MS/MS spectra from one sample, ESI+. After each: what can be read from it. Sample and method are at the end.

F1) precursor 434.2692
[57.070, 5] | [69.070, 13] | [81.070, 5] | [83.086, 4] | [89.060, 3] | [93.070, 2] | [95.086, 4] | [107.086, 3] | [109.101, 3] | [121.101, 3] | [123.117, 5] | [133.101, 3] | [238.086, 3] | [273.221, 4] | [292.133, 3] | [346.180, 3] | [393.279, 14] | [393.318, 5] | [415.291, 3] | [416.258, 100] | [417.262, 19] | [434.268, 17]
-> C28H36NO3+; most likely C28H35NO3 as [M+H]+. No structure assigned. Retention time: 8.1 min.
Peak formulas, by exact mass: 434.268 C28H36NO3+ precursor; 416.258 C28H34NO2+ (H2O lost); 123.117 C9H15+; 95.086 C7H11+; 83.086 C6H11+; 81.070 C6H9+; 69.070 C5H9+; 57.070 C4H9+

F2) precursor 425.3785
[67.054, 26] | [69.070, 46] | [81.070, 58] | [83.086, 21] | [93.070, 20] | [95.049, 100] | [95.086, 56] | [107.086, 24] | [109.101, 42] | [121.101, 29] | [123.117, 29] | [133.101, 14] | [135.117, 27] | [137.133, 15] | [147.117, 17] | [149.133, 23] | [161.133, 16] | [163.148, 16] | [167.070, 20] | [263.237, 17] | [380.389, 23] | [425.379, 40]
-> The ion is C30H49O+. Retention time: 9.3 min.
Peak formulas, by exact mass: 425.379 C30H49O+ precursor; 263.237 C18H31O+; 163.148 C12H19+; 161.133 C12H17+; 149.133 C11H17+; 147.117 C11H15+; 137.133 C10H17+; 135.117 C10H15+; 133.101 C10H13+; 123.117 C9H15+; 109.101 C8H13+; 107.086 C8H11+; 95.086 C7H11+; 95.049 C6H7O+; 93.070 C7H9+; 83.086 C6H11+; 81.070 C6H9+; 69.070 C5H9+; 67.054 C5H7+

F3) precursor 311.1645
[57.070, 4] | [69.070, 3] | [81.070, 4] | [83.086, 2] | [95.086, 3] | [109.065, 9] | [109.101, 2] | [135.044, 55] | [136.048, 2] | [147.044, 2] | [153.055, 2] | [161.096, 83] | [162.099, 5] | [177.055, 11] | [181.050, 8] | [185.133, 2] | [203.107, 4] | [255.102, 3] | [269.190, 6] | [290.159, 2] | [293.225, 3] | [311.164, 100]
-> [M+H]+ of C20H22O3. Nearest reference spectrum Avobenzone, COc1ccc(C(=O)CC(=O)c2ccc(C(C)(C)C)cc2)cc1; the fit is partial, so an isomer is as likely. Retention time: 7.9 min.
Peak formulas, by exact mass: 311.164 C20H23O3+ precursor; 255.102 C16H15O3+ (C4H8 lost); 203.107 C13H15O2+; 177.055 C10H9O3+; 161.096 C11H13O+; 147.044 C9H7O2+; 135.044 C8H7O2+; 109.101 C8H13+; 95.086 C7H11+

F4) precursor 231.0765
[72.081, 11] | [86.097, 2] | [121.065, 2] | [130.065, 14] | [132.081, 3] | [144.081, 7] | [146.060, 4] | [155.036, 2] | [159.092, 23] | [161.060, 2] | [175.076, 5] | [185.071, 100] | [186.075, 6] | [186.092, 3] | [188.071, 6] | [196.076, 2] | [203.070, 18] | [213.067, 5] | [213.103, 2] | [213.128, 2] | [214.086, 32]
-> The ion is C12H11N2O3+. Retention time: 3.5 min.
Peak formulas, by exact mass: 188.071 C11H10NO2+ (HNCO lost); 185.071 C11H9N2O+ (CH2O2 lost); 175.076 C11H11O2+ (CN2O lost); 159.092 C10H11N2+ (C2O3 lost); 144.081 C10H10N+ (C2HNO3 lost); 130.065 C9H8N+

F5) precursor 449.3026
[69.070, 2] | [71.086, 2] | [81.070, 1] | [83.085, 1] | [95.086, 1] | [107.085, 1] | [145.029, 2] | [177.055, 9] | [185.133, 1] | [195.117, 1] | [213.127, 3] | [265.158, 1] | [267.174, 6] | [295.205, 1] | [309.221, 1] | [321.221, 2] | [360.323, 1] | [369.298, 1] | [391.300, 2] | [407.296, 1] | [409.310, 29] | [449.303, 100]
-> The ion is C28H42NaO3+. Another ion of the same compound would help confirm this. Retention time: 7.7 min.
Peak formulas, by exact mass: 449.303 C28H42NaO3+ precursor; 409.310 C28H41O2+ (HNaO lost); 391.300 C28H39O+ (H3NaO2 lost); 321.221 C23H29O+; 309.221 C22H29O+; 295.205 C21H27O+; 267.174 C19H23O+; 213.127 C15H17O+; 195.117 C15H15+; 177.055 C10H9O3+; 145.029 C9H5O2+; 95.086 C7H11+; 81.070 C6H9+; 71.086 C5H11+; 69.070 C5H9+

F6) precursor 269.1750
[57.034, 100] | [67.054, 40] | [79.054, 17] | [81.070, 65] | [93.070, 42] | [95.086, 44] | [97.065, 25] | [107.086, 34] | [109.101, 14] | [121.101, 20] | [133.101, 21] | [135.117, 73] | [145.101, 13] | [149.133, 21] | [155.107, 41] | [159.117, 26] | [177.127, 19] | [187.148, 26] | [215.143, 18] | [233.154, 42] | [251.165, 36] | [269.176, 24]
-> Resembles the [M+H-H2O]+ spectrum of FA 18:2;O3 (m/z 311.2217); the precursor differs by -C3H6. That gives C15H25O4+. Treat the relationship as a lead only. Retention time: 5.1 min.
Peak formulas, by exact mass: 269.176 C15H25O4+ precursor; 251.165 C15H23O3+ (H2O lost); 233.154 C15H21O2+ (2 H2O lost); 215.143 C15H19O+ (3 H2O lost); 187.148 C14H19+ (CH6O4 lost); 177.127 C12H17O+ (C3H8O3 lost); 159.117 C12H15+; 149.133 C11H17+; 145.101 C11H13+; 135.117 C10H15+; 133.101 C10H13+; 109.101 C8H13+; 107.086 C8H11+; 97.065 C6H9O+; 95.086 C7H11+; 93.070 C7H9+; 81.070 C6H9+; 79.054 C6H7+; 67.054 C5H7+

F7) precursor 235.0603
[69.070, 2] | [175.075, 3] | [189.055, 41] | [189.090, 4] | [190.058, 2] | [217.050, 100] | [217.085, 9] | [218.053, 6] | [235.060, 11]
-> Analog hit: Tropic acid | O=C(O)C(CO)c1ccccc1 | [M+H-H2O]+ | delta +86.0004 | +C3H2O3. That gives C12H11O5+. Treat the relationship as a lead only. Retention time: 3.0 min.
Peak formulas, by exact mass: 235.060 C12H11O5+ precursor; 217.050 C12H9O4+ (H2O lost); 189.055 C11H9O3+ (CH2O2 lost)

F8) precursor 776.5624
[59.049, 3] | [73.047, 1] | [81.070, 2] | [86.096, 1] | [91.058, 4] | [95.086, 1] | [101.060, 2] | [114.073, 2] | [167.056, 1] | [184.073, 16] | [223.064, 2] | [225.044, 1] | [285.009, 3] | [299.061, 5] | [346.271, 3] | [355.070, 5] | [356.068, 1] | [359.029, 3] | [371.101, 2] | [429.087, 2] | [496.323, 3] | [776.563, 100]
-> The ion is best explained as C45H79NO7P+. Retention time: 10.0 min.
Peak formulas, by exact mass: 776.563 C45H79NO7P+ precursor; 223.064 C14H9NO2+•; 184.073 C5H15NO4P+; 101.060 C5H9O2+; 95.086 C7H11+; 86.096 C5H12N+; 81.070 C6H9+; 59.049 C3H7O+

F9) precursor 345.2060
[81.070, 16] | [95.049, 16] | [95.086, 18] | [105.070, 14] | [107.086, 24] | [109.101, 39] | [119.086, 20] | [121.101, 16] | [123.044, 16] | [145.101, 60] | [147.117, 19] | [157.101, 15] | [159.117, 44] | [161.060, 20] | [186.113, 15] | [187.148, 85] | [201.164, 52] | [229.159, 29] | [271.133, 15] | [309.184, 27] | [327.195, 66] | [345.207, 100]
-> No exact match. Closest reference: 7-hydroxy-10-(hydroxymethyl)-4,8,11,15-tetramethylbicyclo[11.2.0]pentadeca-4,8,14-trien-6-one, CC1=CC(=O)C(O)C(C)=CC(CO)C(C)CC2C=C(C)C2CC1 ([M+H-H2O]+ 301.2162), shifted by +43.9898 (+CO2). Ion formula C21H29O4+. Treat the relationship as a lead only. Retention time: 4.3 min.
Peak formulas, by exact mass: 345.207 C21H29O4+ precursor; 327.195 C21H27O3+ (H2O lost); 309.184 C21H25O2+ (2 H2O lost); 271.133 C17H19O3+ (C4H10O lost); 201.164 C15H21+; 187.148 C14H19+; 159.117 C12H15+; 157.101 C12H13+; 147.117 C11H15+; 145.101 C11H13+; 123.044 C7H7O2+; 119.086 C9H11+; 109.101 C8H13+; 107.086 C8H11+; 105.070 C8H9+; 95.086 C7H11+; 81.070 C6H9+

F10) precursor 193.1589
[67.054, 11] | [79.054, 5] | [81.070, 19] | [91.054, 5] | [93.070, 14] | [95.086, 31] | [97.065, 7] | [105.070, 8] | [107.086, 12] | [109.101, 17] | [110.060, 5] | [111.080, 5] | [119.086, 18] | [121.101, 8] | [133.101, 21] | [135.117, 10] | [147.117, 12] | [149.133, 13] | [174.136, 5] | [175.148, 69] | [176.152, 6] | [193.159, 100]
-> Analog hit: 12-Hydroxy lauric acid | O=C(O)CCCCCCCCCCCO | [M+H-2H2O]+ | delta +12.0000 | +C. Ion formula C13H21O+. The scaffold is a hypothesis. Retention time: 8.4 min.
Peak formulas, by exact mass: 193.159 C13H21O+ precursor; 175.148 C13H19+ (H2O lost); 149.133 C11H17+ (C2H4O lost); 147.117 C11H15+ (C2H6O lost); 135.117 C10H15+ (C3H6O lost); 133.101 C10H13+ (C3H8O lost); 119.086 C9H11+ (C4H10O lost); 111.080 C7H11O+ (C6H10 lost); 109.101 C8H13+ (C5H8O lost); 107.086 C8H11+ (C5H10O lost); 105.070 C8H9+ (C5H12O lost); 97.065 C6H9O+ (C7H12 lost); 95.086 C7H11+ (C6H10O lost); 93.070 C7H9+; 91.054 C7H7+; 81.070 C6H9+; 79.054 C6H7+; 67.054 C5H7+

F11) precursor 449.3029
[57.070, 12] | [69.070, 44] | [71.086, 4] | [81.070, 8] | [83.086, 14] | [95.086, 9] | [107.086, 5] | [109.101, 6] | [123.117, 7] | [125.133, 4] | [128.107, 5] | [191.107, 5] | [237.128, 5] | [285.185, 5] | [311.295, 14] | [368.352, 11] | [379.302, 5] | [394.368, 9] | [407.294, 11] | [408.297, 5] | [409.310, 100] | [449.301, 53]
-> The ion is C28H42NaO3+. Another ion of the same compound would help confirm this. Retention time: 8.9 min.
Peak formulas, by exact mass: 449.301 C28H42NaO3+ precursor; 409.310 C28H41O2+ (HNaO lost); 407.294 C28H39O2+ (H3NaO lost); 311.295 C20H39O2+; 285.185 C19H25O2+; 237.128 C17H17O+; 191.107 C12H15O2+; 125.133 C9H17+; 123.117 C9H15+; 109.101 C8H13+; 107.086 C8H11+; 95.086 C7H11+; 83.086 C6H11+; 81.070 C6H9+; 71.086 C5H11+; 69.070 C5H9+; 57.070 C4H9+

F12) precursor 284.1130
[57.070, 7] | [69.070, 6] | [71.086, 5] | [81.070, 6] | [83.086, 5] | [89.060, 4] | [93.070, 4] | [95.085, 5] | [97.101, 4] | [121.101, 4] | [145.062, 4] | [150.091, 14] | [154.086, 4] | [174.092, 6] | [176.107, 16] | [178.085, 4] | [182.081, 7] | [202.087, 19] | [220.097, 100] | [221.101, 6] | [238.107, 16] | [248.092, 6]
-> C13H18NO6+; most likely C13H17NO6 as [M+H]+. No structure assigned. Retention time: 2.7 min.
Structure candidates for C13H17NO6 [M+H]+, most likely first: COc1ncc(C)cc1CCC(O)(CC(=O)O)C(=O)O 27%; not listed 73%
Peak formulas, by exact mass: 248.092 C13H14NO4+ (2 H2O lost); 238.107 C12H16NO4+ (CH2O2 lost); 220.097 C12H14NO3+ (CH2O2 + H2O lost); 202.087 C12H12NO2+ (CH6O4 lost); 182.081 C9H12NO3+; 176.107 C11H14NO+; 174.092 C11H12NO+; 154.086 C8H12NO2+; 150.091 C9H12NO+; 97.101 C7H13+; 95.085 C7H11+; 89.060 C4H9O2+; 83.086 C6H11+; 81.070 C6H9+; 71.086 C5H11+; 69.070 C5H9+; 57.070 C4H9+

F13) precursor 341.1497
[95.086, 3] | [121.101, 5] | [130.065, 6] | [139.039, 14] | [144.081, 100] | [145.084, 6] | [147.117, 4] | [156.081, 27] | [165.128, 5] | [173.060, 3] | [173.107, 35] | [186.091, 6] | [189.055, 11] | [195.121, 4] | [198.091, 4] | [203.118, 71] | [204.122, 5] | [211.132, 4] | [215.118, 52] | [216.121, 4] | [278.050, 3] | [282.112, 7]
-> C19H21N2O4+; most likely C19H20N2O4 as [M+H]+. No structure assigned. Class: Indoles and derivatives. Retention time: 4.1 min.
Peak formulas, by exact mass: 282.112 C17H16NO3+ (C2H5NO lost); 215.118 C13H15N2O+; 203.118 C12H15N2O+; 198.091 C13H12NO+; 189.055 C11H9O3+; 186.091 C12H12NO+; 173.107 C11H13N2+; 165.128 C11H17O+; 156.081 C11H10N+; 147.117 C11H15+; 144.081 C10H10N+; 139.039 C7H7O3+; 130.065 C9H8N+

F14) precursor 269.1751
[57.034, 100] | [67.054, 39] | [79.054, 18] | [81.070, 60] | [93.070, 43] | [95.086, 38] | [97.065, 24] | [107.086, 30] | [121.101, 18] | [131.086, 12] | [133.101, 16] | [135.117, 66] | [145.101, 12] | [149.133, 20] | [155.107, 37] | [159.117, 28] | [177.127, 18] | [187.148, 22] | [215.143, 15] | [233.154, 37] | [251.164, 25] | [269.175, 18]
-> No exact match. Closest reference: FA 18:2;O3 ([M+H-H2O]+ 311.2217), shifted by -42.0470 (-C3H6). Ion formula C15H25O4+. The scaffold is a hypothesis. Retention time: 5.6 min.
Peak formulas, by exact mass: 269.175 C15H25O4+ precursor; 251.164 C15H23O3+ (H2O lost); 233.154 C15H21O2+ (2 H2O lost); 215.143 C15H19O+ (3 H2O lost); 187.148 C14H19+ (CH6O4 lost); 177.127 C12H17O+ (C3H8O3 lost); 159.117 C12H15+; 149.133 C11H17+; 145.101 C11H13+; 135.117 C10H15+; 133.101 C10H13+; 131.086 C10H11+; 107.086 C8H11+; 97.065 C6H9O+; 95.086 C7H11+; 93.070 C7H9+; 81.070 C6H9+; 79.054 C6H7+; 67.054 C5H7+

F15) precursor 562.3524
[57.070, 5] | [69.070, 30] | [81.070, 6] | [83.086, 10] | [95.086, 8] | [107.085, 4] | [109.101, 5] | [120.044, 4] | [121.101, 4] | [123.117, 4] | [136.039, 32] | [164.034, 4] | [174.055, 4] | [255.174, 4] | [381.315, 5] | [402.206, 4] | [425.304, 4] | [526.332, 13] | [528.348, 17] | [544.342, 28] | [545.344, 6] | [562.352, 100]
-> Precursor ion composition C35H48NO5+; no structure assigned. Retention time: 8.3 min.
Peak formulas, by exact mass: 562.352 C35H48NO5+ precursor; 544.342 C35H46NO4+ (H2O lost); 526.332 C35H44NO3+ (2 H2O lost); 425.304 C28H41O3+; 402.206 C26H28NO3+; 381.315 C27H41O+; 255.174 C18H23O+; 174.055 C10H8NO2+; 164.034 C8H6NO3+; 136.039 C7H6NO2+; 123.117 C9H15+; 120.044 C7H6NO+; 109.101 C8H13+; 107.085 C8H11+; 95.086 C7H11+; 83.086 C6H11+; 81.070 C6H9+; 69.070 C5H9+; 57.070 C4H9+

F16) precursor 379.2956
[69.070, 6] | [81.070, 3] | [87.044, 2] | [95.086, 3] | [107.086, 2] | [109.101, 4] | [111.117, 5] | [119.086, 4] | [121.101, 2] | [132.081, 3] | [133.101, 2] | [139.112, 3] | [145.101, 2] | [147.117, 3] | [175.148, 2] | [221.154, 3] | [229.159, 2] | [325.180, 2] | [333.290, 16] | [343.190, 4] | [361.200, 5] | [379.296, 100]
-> Tentative composition C22H39N2O3+. Retention time: 5.2 min.
Peak formulas, by exact mass: 379.296 C22H39N2O3+ precursor; 333.290 C21H37N2O+ (CH2O2 lost); 221.154 C14H21O2+; 175.148 C13H19+; 147.117 C11H15+; 145.101 C11H13+; 139.112 C9H15O+; 133.101 C10H13+; 132.081 C9H10N+; 119.086 C9H11+; 111.117 C8H15+; 109.101 C8H13+; 107.086 C8H11+; 95.086 C7H11+; 87.044 C4H7O2+; 81.070 C6H9+; 69.070 C5H9+

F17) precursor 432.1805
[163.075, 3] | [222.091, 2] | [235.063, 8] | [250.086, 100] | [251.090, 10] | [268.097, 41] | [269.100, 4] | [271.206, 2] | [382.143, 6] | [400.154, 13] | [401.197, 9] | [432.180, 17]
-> The ion is C26H26NO5+. Retention time: 5.4 min.
Peak formulas, by exact mass: 432.180 C26H26NO5+ precursor; 400.154 C25H22NO4+ (CH4O lost); 382.143 C25H20NO3+ (CH6O2 lost); 268.097 C16H14NO3+; 250.086 C16H12NO2+

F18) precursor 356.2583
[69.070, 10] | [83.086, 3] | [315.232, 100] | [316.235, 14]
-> The ion is C23H34NO2+. Another ion of the same compound would help confirm this. Retention time: 7.9 min.
Peak formulas, by exact mass: 315.232 C21H31O2+ (C2H3N lost); 69.070 C5H9+

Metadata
Sample origin: Alternaria
Instrument: Q Exactive
Material: fungal culture extract
Method: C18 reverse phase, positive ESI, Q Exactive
Time: 3 weeks
Extract: ethyl acetate
Dataset: Chemical and Genetic Fungal Diversity
Tags: LCMS, ALTERNARIA
MassIVE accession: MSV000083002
